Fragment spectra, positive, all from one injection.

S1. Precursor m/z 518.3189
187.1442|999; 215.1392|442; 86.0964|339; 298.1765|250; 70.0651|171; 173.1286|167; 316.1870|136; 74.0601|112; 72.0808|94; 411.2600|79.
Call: Likely formula C23H43N5O8 ([M+H]+, ion C23H44N5O8+). Estimated probability 0.97. Retention 3.8 min.
Peak formulas, by exact mass: 70.0651: C4H8N+; 72.0808: C4H10N+; 74.0601: C3H8NO+; 86.0964: C5H12N+; 173.1286: C8H17N2O2+; 187.1442: C9H19N2O2+; 215.1392: C10H19N2O3+; 298.1765: C14H24N3O4+; 316.1870: C14H26N3O5+; 411.2600: C20H35N4O5+

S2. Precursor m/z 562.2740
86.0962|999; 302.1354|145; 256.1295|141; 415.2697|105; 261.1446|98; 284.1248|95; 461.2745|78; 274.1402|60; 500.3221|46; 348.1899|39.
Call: No confident match or formula. Retention 3.8 min.

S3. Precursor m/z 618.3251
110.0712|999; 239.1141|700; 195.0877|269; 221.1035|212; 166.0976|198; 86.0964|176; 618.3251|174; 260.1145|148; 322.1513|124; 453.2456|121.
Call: Likely formula C29H43N7O8 ([M+H]+, ion C29H44N7O8+). Estimated probability 0.99. Retention 3.8 min.
Peak formulas, by exact mass: 86.0964: C5H12N+; 110.0712: C5H8N3+; 166.0976: C8H12N3O+; 195.0877: C8H11N4O2+; 221.1035: C10H13N4O2+; 239.1141: C10H15N4O3+; 260.1145: C12H14N5O2+; 322.1513: C14H20N5O4+; 453.2456: C20H33N6O6+; 618.3251: precursor
Candidates for C29H43N7O8 [M+H]+, with the chance of each: CC(C)CC(NC(=O)C(NC(=O)C(NC(=O)C(N)Cc1cnc[nH]1)C(C)O)C(C)O)C(=O)NC(Cc1ccccc1)C(=O)O (in silico) (0.12); CCC(C)C(NC(=O)C(NC(=O)C(Cc1cnc[nH]1)NC(=O)C(N)C(C)O)C(C)O)C(=O)NC(Cc1ccccc1)C(=O)O (in silico) (0.05); CCC(C)C(NC(=O)C(NC(=O)C(NC(=O)C(N)Cc1cnc[nH]1)C(C)O)C(C)O)C(=O)NC(Cc1ccccc1)C(=O)O (in silico) (0.03); none of these (0.80)

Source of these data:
Species: Burkholderia
Instrument: Orbitrap ID-X
Study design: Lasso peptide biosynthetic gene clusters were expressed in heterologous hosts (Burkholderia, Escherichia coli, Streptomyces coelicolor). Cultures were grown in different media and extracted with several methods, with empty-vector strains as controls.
Genotype: empty vector control
Extract: XAD resin
Method: Orbitrap ID-X LC-MS/MS
Data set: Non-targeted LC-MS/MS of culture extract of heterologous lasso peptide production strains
